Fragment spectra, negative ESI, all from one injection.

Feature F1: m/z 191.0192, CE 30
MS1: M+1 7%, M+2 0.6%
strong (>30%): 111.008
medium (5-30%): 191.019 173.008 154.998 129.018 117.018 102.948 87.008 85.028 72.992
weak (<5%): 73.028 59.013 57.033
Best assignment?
Level 2: Citric acid | C6H8O7 | [M-H]- | O=C(O)CC(O)(CC(=O)O)C(=O)O Alternative with the same formula: Isocitric acid (O=C(O)CC(C(=O)O)C(O)C(=O)O). Class: Organic acids and derivatives > Carboxylic acids and derivatives. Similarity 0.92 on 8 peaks. Retention time: 9.6 min.
Fragment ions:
m/z 191.019 C6H7O7- (precursor)
m/z 173.008 C6H5O6- (H2O lost)
m/z 129.018 C5H5O4- (CH2O3 lost)
m/z 111.008 C5H3O3- (CH4O4 lost)
m/z 87.008 C3H3O3-
m/z 85.028 C4H5O2-
m/z 57.033 C3H5O-

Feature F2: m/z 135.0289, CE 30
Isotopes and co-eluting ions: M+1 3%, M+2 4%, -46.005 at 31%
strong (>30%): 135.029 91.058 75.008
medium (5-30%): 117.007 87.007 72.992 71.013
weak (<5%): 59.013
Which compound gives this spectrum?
Level 2: Threonic acid | C4H8O5 | [M-H]- | O=C(O)C(O)C(O)CO. Class: Organic oxygen compounds / Organooxygen compounds. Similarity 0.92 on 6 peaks. Retention time: 9.7 min.
Fragment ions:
m/z 135.029 C4H7O5- (precursor)
m/z 87.007 C3H3O3- (CH4O2 lost)
m/z 75.008 C2H3O3- (C2H4O2 lost)
m/z 72.992 C2HO3- (C2H6O2 lost)
m/z 71.013 C3H3O2- (CH2O2 + H2O lost)
m/z 59.013 C2H3O2- acetate or sugar cross-ring ion

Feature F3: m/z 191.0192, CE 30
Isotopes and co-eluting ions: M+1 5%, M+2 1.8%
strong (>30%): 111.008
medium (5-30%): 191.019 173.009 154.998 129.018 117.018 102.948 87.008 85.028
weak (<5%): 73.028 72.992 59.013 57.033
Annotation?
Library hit: Citric acid; C6H8O7; [M-H]-; O=C(O)CC(O)(CC(=O)O)C(=O)O. The isomer Isocitric acid (O=C(O)CC(C(=O)O)C(O)C(=O)O) fits about as well. (Organic acids and derivatives / Carboxylic acids and derivatives). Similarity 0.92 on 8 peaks. Retention time: 9.6 min.
Fragment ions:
m/z 191.019 C6H7O7- (precursor)
m/z 173.009 C6H5O6- (H2O lost)
m/z 129.018 C5H5O4- (CH2O3 lost)
m/z 111.008 C5H3O3- (CH4O4 lost)
m/z 87.008 C3H3O3-
m/z 85.028 C4H5O2-
m/z 57.033 C3H5O-

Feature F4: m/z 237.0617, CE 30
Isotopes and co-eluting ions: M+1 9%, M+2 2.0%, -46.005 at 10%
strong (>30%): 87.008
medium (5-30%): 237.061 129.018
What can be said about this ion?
The ion is C8H13O8-. Retention time: 9.7 min.
Fragment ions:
m/z 237.061 C8H13O8- (precursor)
m/z 129.018 C5H5O4-
m/z 87.008 C3H3O3-

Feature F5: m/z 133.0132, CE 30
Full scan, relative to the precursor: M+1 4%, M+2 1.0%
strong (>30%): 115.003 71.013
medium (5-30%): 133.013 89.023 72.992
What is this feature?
The ion is C4H5O5-. May be an in-source fragment. Retention time: 9.7 min.
Fragment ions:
m/z 133.013 C4H5O5- (precursor)
m/z 115.003 C4H3O4- (H2O lost)
m/z 89.023 C3H5O3- (CO2 lost)
m/z 72.992 C2HO3- (C2H4O2 lost)
m/z 71.013 C3H3O2- (CH2O3 lost)

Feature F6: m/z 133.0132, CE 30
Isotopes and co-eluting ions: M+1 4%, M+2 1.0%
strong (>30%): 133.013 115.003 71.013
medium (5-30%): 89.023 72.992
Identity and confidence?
The ion is C4H5O5-. Retention time: 9.6 min.
Fragment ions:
m/z 133.013 C4H5O5- (precursor)
m/z 115.003 C4H3O4- (H2O lost)
m/z 89.023 C3H5O3- (CO2 lost)
m/z 72.992 C2HO3- (C2H4O2 lost)
m/z 71.013 C3H3O2- (CH2O3 lost)

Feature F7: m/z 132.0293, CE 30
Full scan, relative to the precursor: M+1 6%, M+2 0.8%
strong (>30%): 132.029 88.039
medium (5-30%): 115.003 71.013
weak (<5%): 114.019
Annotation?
The ion is C4H6NO4-. Likely class: Carboxylic acids and derivatives. Retention time: 9.6 min.
Fragment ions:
m/z 132.029 C4H6NO4- (precursor)
m/z 115.003 C4H3O4- (NH3 lost)
m/z 114.019 C4H4NO3- (H2O lost)
m/z 88.039 C3H6NO2- (CO2 lost)
m/z 71.013 C3H3O2- (CH3NO2 lost)

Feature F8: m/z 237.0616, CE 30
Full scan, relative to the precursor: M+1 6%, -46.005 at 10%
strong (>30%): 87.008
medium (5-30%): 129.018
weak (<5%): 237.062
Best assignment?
The ion is C8H13O8-. Retention time: 9.7 min.
Fragment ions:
m/z 237.062 C8H13O8- (precursor)
m/z 129.018 C5H5O4-
m/z 87.008 C3H3O3-

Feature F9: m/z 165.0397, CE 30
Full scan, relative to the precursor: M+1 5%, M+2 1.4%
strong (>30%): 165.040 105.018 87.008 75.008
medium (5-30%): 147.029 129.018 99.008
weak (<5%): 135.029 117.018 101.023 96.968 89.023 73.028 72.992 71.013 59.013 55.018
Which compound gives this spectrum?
The ion is C5H9O6-. Likely class: Organooxygen compounds. Retention time: 9.7 min.
Fragment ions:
m/z 165.040 C5H9O6- (precursor)
m/z 147.029 C5H7O5- (H2O lost)
m/z 129.018 C5H5O4- (2 H2O lost)
m/z 117.018 C4H5O4- (CH4O2 lost)
m/z 105.018 C3H5O4- (C2H4O2 lost)
m/z 101.023 C4H5O3- (CH2O2 + H2O lost)
m/z 99.008 C4H3O3- (CH6O3 lost)
m/z 87.008 C3H3O3- (C2H6O3 lost)
m/z 75.008 C2H3O3- (C3H6O3 lost)
m/z 71.013 C3H3O2- (C2H6O4 lost)
m/z 59.013 C2H3O2-

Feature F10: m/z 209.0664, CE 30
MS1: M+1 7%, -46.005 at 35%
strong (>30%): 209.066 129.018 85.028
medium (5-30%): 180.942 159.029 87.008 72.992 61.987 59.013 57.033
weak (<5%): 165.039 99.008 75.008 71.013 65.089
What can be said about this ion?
The ion is C7H13O7-. Retention time: 9.7 min.
Fragment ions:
m/z 209.066 C7H13O7- (precursor)
m/z 165.039 C5H9O6- (C2H4O lost)
m/z 159.029 C6H7O5- (CH6O2 lost)
m/z 129.018 C5H5O4- (C2H8O3 lost)
m/z 99.008 C4H3O3-
m/z 87.008 C3H3O3-
m/z 85.028 C4H5O2-
m/z 75.008 C2H3O3-
m/z 72.992 C2HO3-
m/z 71.013 C3H3O2-
m/z 59.013 C2H3O2-
m/z 57.033 C3H5O-

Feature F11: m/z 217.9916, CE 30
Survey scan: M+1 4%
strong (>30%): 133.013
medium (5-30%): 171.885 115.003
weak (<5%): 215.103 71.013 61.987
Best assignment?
Unknown. Retention time: 9.7 min.

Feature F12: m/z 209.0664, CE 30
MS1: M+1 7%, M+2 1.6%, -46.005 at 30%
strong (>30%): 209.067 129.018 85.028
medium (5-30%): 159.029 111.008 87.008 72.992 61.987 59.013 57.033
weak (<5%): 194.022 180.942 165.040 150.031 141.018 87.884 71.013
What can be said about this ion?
The ion is C7H13O7-. Retention time: 9.6 min.
Fragment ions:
m/z 209.067 C7H13O7- (precursor)
m/z 165.040 C5H9O6- (C2H4O lost)
m/z 159.029 C6H7O5- (CH6O2 lost)
m/z 141.018 C6H5O4- (CH8O3 lost)
m/z 129.018 C5H5O4- (C2H8O3 lost)
m/z 111.008 C5H3O3- (C2H10O4 lost)
m/z 87.008 C3H3O3-
m/z 85.028 C4H5O2-
m/z 72.992 C2HO3-
m/z 71.013 C3H3O2-
m/z 59.013 C2H3O2-
m/z 57.033 C3H5O-

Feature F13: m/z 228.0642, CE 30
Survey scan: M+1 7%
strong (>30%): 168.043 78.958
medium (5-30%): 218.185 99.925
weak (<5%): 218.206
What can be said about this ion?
The ion is C6H15NO6P-. Retention time: 9.7 min.
Fragment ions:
m/z 168.043 C4H11NO4P- (C2H4O2 lost)
m/z 78.958 O3P-

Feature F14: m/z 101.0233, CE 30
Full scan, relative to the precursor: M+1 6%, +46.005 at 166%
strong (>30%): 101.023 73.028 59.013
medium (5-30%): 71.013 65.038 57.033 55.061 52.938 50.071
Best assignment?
The ion is C4H5O3-. Retention time: 9.6 min.
Fragment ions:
m/z 101.023 C4H5O3- (precursor)
m/z 73.028 C3H5O2- (CO lost)
m/z 71.013 C3H3O2- (CH2O lost)
m/z 59.013 C2H3O2- (C2H2O lost)
m/z 57.033 C3H5O- (CO2 lost)

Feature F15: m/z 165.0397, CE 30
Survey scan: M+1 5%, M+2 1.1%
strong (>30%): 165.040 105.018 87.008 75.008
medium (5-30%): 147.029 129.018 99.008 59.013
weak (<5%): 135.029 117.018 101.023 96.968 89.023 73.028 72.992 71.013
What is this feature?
The ion is C5H9O6-. Likely class: Organooxygen compounds. Retention time: 9.7 min.
Fragment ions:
m/z 165.040 C5H9O6- (precursor)
m/z 147.029 C5H7O5- (H2O lost)
m/z 129.018 C5H5O4- (2 H2O lost)
m/z 117.018 C4H5O4- (CH4O2 lost)
m/z 105.018 C3H5O4- (C2H4O2 lost)
m/z 101.023 C4H5O3- (CH2O2 + H2O lost)
m/z 99.008 C4H3O3- (CH6O3 lost)
m/z 87.008 C3H3O3- (C2H6O3 lost)
m/z 75.008 C2H3O3- (C3H6O3 lost)
m/z 71.013 C3H3O2- (C2H6O4 lost)
m/z 59.013 C2H3O2-

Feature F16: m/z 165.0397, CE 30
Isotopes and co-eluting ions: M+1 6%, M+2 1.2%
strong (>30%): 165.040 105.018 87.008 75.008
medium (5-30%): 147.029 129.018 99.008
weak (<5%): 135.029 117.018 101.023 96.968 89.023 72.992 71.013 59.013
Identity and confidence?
The ion is C5H9O6-. Likely class: Organooxygen compounds. Retention time: 9.6 min.
Fragment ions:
m/z 165.040 C5H9O6- (precursor)
m/z 147.029 C5H7O5- (H2O lost)
m/z 135.029 C4H7O5- (CH2O lost)
m/z 129.018 C5H5O4- (2 H2O lost)
m/z 117.018 C4H5O4- (CH4O2 lost)
m/z 105.018 C3H5O4- (C2H4O2 lost)
m/z 101.023 C4H5O3- (CH2O2 + H2O lost)
m/z 99.008 C4H3O3- (CH6O3 lost)
m/z 87.008 C3H3O3- (C2H6O3 lost)
m/z 75.008 C2H3O3- (C3H6O3 lost)
m/z 71.013 C3H3O2- (C2H6O4 lost)
m/z 59.013 C2H3O2-

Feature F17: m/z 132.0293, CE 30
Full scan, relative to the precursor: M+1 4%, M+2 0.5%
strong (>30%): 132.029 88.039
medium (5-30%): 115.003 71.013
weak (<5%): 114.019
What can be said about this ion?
The ion is C4H6NO4-. Likely class: Carboxylic acids and derivatives. Retention time: 9.6 min.
Fragment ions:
m/z 132.029 C4H6NO4- (precursor)
m/z 115.003 C4H3O4- (NH3 lost)
m/z 88.039 C3H6NO2- (CO2 lost)
m/z 71.013 C3H3O2- (CH3NO2 lost)

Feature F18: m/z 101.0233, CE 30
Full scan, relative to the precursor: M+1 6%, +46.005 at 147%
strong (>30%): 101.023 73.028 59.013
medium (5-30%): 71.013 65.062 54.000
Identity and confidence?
The ion is C4H5O3-. Retention time: 9.7 min.
Fragment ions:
m/z 101.023 C4H5O3- (precursor)
m/z 73.028 C3H5O2- (CO lost)
m/z 71.013 C3H3O2- (CH2O lost)
m/z 59.013 C2H3O2- (C2H2O lost)

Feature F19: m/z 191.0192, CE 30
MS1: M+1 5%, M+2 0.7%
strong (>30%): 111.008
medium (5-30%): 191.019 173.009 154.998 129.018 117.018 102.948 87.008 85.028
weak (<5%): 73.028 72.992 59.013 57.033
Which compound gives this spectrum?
C6H8O7, seen as [M-H]-. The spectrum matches Citric acid, O=C(O)CC(O)(CC(=O)O)C(=O)O (MSI level 2). (Carboxylic acids and derivatives). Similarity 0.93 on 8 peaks. Retention time: 9.7 min.
Fragment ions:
m/z 191.019 C6H7O7- (precursor)
m/z 173.009 C6H5O6- (H2O lost)
m/z 129.018 C5H5O4- (CH2O3 lost)
m/z 111.008 C5H3O3- (CH4O4 lost)
m/z 87.008 C3H3O3-
m/z 85.028 C4H5O2-
m/z 57.033 C3H5O-

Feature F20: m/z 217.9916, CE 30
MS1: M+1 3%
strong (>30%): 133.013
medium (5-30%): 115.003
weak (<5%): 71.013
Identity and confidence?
Not annotated. Retention time: 9.6 min.

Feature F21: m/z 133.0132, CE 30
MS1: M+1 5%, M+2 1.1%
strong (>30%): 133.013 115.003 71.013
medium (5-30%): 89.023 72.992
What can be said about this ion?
The ion is C4H5O5-. May be an in-source fragment. Retention time: 9.6 min.
Fragment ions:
m/z 133.013 C4H5O5- (precursor)
m/z 115.003 C4H3O4- (H2O lost)
m/z 89.023 C3H5O3- (CO2 lost)
m/z 72.992 C2HO3- (C2H4O2 lost)
m/z 71.013 C3H3O2- (CH2O3 lost)

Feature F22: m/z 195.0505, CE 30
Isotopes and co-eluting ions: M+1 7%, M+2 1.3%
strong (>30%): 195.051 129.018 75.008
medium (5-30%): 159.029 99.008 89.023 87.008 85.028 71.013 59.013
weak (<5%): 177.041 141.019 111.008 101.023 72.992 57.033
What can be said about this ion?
[M-H]- of C6H12O7. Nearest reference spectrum Gluconic acid, O=C(O)C(O)C(O)C(O)C(O)CO; the fit is partial, so an isomer is as likely. (Organic oxygen compounds / Organooxygen compounds). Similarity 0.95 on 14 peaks. Retention time: 9.6 min.
Fragment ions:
m/z 195.051 C6H11O7- (precursor)
m/z 159.029 C6H7O5- (2 H2O lost)
m/z 141.019 C6H5O4- (3 H2O lost)
m/z 129.018 C5H5O4- (CH6O3 lost)
m/z 111.008 C5H3O3- (CH8O4 lost)
m/z 101.023 C4H5O3- (C2H6O4 lost)
m/z 99.008 C4H3O3- (C2H8O4 lost)
m/z 89.023 C3H5O3-
m/z 87.008 C3H3O3-
m/z 85.028 C4H5O2-
m/z 75.008 C2H3O3-
m/z 72.992 C2HO3-
m/z 71.013 C3H3O2-
m/z 59.013 C2H3O2-
m/z 57.033 C3H5O-

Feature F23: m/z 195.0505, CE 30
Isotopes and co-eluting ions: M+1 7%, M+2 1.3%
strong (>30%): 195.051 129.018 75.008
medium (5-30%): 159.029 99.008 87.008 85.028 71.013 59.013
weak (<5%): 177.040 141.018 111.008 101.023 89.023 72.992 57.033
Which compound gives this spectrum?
C6H12O7, [M-H]-: Gluconic acid or an isomer (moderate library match). O=C(O)C(O)C(O)C(O)C(O)CO. Belongs to Organic oxygen compounds > Organooxygen compounds. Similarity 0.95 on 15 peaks. Retention time: 9.7 min.
Fragment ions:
m/z 195.051 C6H11O7- (precursor)
m/z 177.040 C6H9O6- (H2O lost)
m/z 159.029 C6H7O5- (2 H2O lost)
m/z 141.018 C6H5O4- (3 H2O lost)
m/z 129.018 C5H5O4- (CH6O3 lost)
m/z 111.008 C5H3O3- (CH8O4 lost)
m/z 101.023 C4H5O3- (C2H6O4 lost)
m/z 99.008 C4H3O3- (C2H8O4 lost)
m/z 89.023 C3H5O3-
m/z 87.008 C3H3O3-
m/z 85.028 C4H5O2-
m/z 75.008 C2H3O3-
m/z 72.992 C2HO3-
m/z 71.013 C3H3O2-
m/z 59.013 C2H3O2-
m/z 57.033 C3H5O-

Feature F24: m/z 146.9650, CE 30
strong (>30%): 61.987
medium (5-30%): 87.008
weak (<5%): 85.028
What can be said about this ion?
Unassigned. Retention time: 9.7 min.

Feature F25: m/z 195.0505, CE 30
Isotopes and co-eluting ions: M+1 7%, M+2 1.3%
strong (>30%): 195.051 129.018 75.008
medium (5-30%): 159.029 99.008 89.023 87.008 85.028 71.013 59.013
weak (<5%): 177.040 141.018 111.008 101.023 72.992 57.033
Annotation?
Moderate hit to Gluconic acid, O=C(O)C(O)C(O)C(O)C(O)CO; C6H12O7 as [M-H]-. The formula is firmer than the structure. Compound class: Organic oxygen compounds > Organooxygen compounds. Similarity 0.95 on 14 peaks. Retention time: 9.6 min.
Fragment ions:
m/z 195.051 C6H11O7- (precursor)
m/z 177.040 C6H9O6- (H2O lost)
m/z 159.029 C6H7O5- (2 H2O lost)
m/z 141.018 C6H5O4- (3 H2O lost)
m/z 129.018 C5H5O4- (CH6O3 lost)
m/z 111.008 C5H3O3- (CH8O4 lost)
m/z 101.023 C4H5O3- (C2H6O4 lost)
m/z 99.008 C4H3O3- (C2H8O4 lost)
m/z 89.023 C3H5O3-
m/z 87.008 C3H3O3-
m/z 85.028 C4H5O2-
m/z 75.008 C2H3O3-
m/z 72.992 C2HO3-
m/z 71.013 C3H3O2-
m/z 59.013 C2H3O2-
m/z 57.033 C3H5O-

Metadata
Organism or sample type: Arabidopsis thaliana
Instrument: Thermo Q Exactive HF hybrid Orbitrap
Material: plant tissue
Method: HILIC amide, negative mode
Project: Arabidopsis Nit1 knockout metabolomics
Repository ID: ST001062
